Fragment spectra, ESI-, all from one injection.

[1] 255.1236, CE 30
very strong [above 70% of base peak]: m/z 87.0084 [C3H3O3-], 173.0454 [C7H9O5-]
strong [30-70%]: m/z 75.9019, 158.1466
ID: The ion is C13H19O5-. Estimated probability 0.94. It comes off at 0.2 min.

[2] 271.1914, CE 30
very strong [above 70% of base peak]: m/z 271.1920 [C15H27O4- (precursor)]
strong [30-70%]: m/z 59.0139 [C2H3O2-], 87.0090 [C3H3O3-], 167.9300
ID: The ion is C15H27O4-. Estimated probability 0.91. It comes off at 0.2 min.

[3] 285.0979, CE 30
very strong [above 70% of base peak]: m/z 59.0139 [C2H3O2-]
strong [30-70%]: m/z 62.9962, 87.0088 [C3H3O3-], 267.1961
ID: The ion is C13H17O7-. Estimated probability 0.94. It comes off at 0.2 min.

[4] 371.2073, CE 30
very strong [above 70% of base peak]: m/z 59.0139 [C2H3O2-]
strong [30-70%]: m/z 55.9271, 69.0722, 87.0086 [C3H3O3-], 258.8159
ID: The ion is C19H31O7-. Estimated probability 0.92. It comes off at 0.2 min.

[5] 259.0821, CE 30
very strong [above 70% of base peak]: m/z 87.0089 [C3H3O3-]
strong [30-70%]: m/z 59.0138 [C2H3O2-], 99.0456 [C5H7O2-], 259.0857
medium [10-30%]: m/z 52.9757, 123.9818, 179.0556 [C6H11O6-]
ID: The ion is C11H15O7-. Estimated probability 0.99. It comes off at 0.2 min.

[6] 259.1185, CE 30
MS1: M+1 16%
very strong [above 70% of base peak]: m/z 87.0090 [C3H3O3-], 259.1188 [C12H19O6- (precursor)]
strong [30-70%]: m/z 59.0139 [C2H3O2-]
medium [10-30%]: m/z 86.9448, 196.7944
ID: The ion is C12H19O6-. Estimated probability 0.91. It comes off at 0.2 min.
Chance of each structure for C12H20O6 [M-H]-: 8-[(2S,4S)-2,4-dihydroxy-3-oxooxolan-2-yl]octanoic acid, O=C(O)CCCCCCCC1(O)OCC(O)C1=O, p=18% | 2-heptyl-1,3-dioxolane-4,5-dicarboxylic acid, CCCCCCCC1OC(C(=O)O)C(C(=O)O)O1, p=4% | 2-heptan-3-yl-1,3-dioxolane-4,5-dicarboxylic acid, CCCCC(CC)C1OC(C(=O)O)C(C(=O)O)O1, p=4% | none of these, p=74%

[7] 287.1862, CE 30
very strong [above 70% of base peak]: m/z 59.0139 [C2H3O2-]
medium [10-30%]: m/z 67.9228, 160.0029
ID: The ion is C15H27O5-. Estimated probability 0.96. It comes off at 0.2 min.

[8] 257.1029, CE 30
very strong [above 70% of base peak]: m/z 257.1028 [C12H17O6- (precursor)]
strong [30-70%]: m/z 57.0346 [C3H5O-], 59.0140 [C2H3O2-], 87.0089 [C3H3O3-], 153.0931 [C9H13O2-]
ID: The ion is C12H17O6-. Estimated probability 0.99. It comes off at 0.2 min.

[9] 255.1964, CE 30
very strong [above 70% of base peak]: m/z 255.1964 [C15H27O3- (precursor)]
weak [below 10%]: m/z 87.0086 [C3H3O3-], 113.1041, 211.1335 [C12H19O3-]
ID: The ion is C15H27O3-. Estimated probability 0.91. It comes off at 0.2 min.

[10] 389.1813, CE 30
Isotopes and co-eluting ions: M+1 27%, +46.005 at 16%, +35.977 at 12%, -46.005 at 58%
very strong [above 70% of base peak]: m/z 59.0138 [C2H3O2-]
medium [10-30%]: m/z 53.0324, 76.0520, 87.0087 [C3H3O3-]
ID: The ion is C18H29O9-. Estimated probability 0.92. It comes off at 0.2 min.

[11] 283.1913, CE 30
very strong [above 70% of base peak]: m/z 283.1918 [C16H27O4- (precursor)]
strong [30-70%]: m/z 83.0501 [C5H7O-], 99.0447 [C5H7O2-], 141.0638, 201.0253
ID: The ion is C16H27O4-. Estimated probability 0.93. It comes off at 0.2 min.

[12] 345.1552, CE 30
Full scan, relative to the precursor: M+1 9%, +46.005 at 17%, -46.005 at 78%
very strong [above 70% of base peak]: m/z 59.0138 [C2H3O2-]
strong [30-70%]: m/z 345.1569 [C16H25O8- (precursor)]
medium [10-30%]: m/z 56.9393, 57.0344 [C3H5O-], 87.0084 [C3H3O3-], 113.0609 [C6H9O2-]
ID: The ion is C16H25O8-. Estimated probability 0.97. It comes off at 0.2 min.

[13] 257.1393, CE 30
very strong [above 70% of base peak]: m/z 257.1401 [C13H21O5- (precursor)]
strong [30-70%]: m/z 87.0090 [C3H3O3-], 126.8987, 153.0921 [C9H13O2-]
ID: The ion is C13H21O5-. Estimated probability 0.92. It comes off at 0.2 min.

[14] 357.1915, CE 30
very strong [above 70% of base peak]: m/z 59.0139 [C2H3O2-]
strong [30-70%]: m/z 69.0447, 87.0090 [C3H3O3-], 357.1932 [C18H29O7- (precursor)]
medium [10-30%]: m/z 162.8713, 281.0153
ID: The ion is C18H29O7-. Estimated probability 0.94. It comes off at 0.3 min.

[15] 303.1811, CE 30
very strong [above 70% of base peak]: m/z 59.0137 [C2H3O2-]
medium [10-30%]: m/z 75.9871, 87.0088 [C3H3O3-]
ID: The ion is C15H27O6-. Estimated probability 0.94. It comes off at 0.3 min.

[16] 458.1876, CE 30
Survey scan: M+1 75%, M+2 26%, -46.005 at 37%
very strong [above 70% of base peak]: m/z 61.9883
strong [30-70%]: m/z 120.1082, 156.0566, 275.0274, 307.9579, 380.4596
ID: No confident match or formula. It comes off at 0.3 min.

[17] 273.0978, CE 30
very strong [above 70% of base peak]: m/z 59.0138 [C2H3O2-], 213.0770 [C10H13O5-], 273.0989 [C12H17O7- (precursor)]
strong [30-70%]: m/z 87.0086 [C3H3O3-]
medium [10-30%]: m/z 57.0346 [C3H5O-], 76.0410, 146.0229, 146.1283
ID: The ion is C12H17O7-. Estimated probability 0.99. It comes off at 0.3 min.

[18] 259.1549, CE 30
very strong [above 70% of base peak]: m/z 59.0139 [C2H3O2-], 87.0090 [C3H3O3-]
strong [30-70%]: m/z 99.0458 [C5H7O2-], 259.1538 [C13H23O5- (precursor)]
ID: The ion is C13H23O5-. Estimated probability 1.00. It comes off at 0.3 min.

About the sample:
Organism: Caenorhabditis elegans
Acquired on: Thermo Orbitrap ID-X Tribrid
Preparation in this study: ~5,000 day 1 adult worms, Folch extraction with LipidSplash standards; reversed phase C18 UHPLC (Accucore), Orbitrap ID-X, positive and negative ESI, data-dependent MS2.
Genotype: osm-8(dr170) mutant
Method: negative mode lipidomics, C18
Time: day 1 adult
Medium: NGM plates with OP50, 51 mM NaCl
Material: whole worms (day 1 adults)
Study: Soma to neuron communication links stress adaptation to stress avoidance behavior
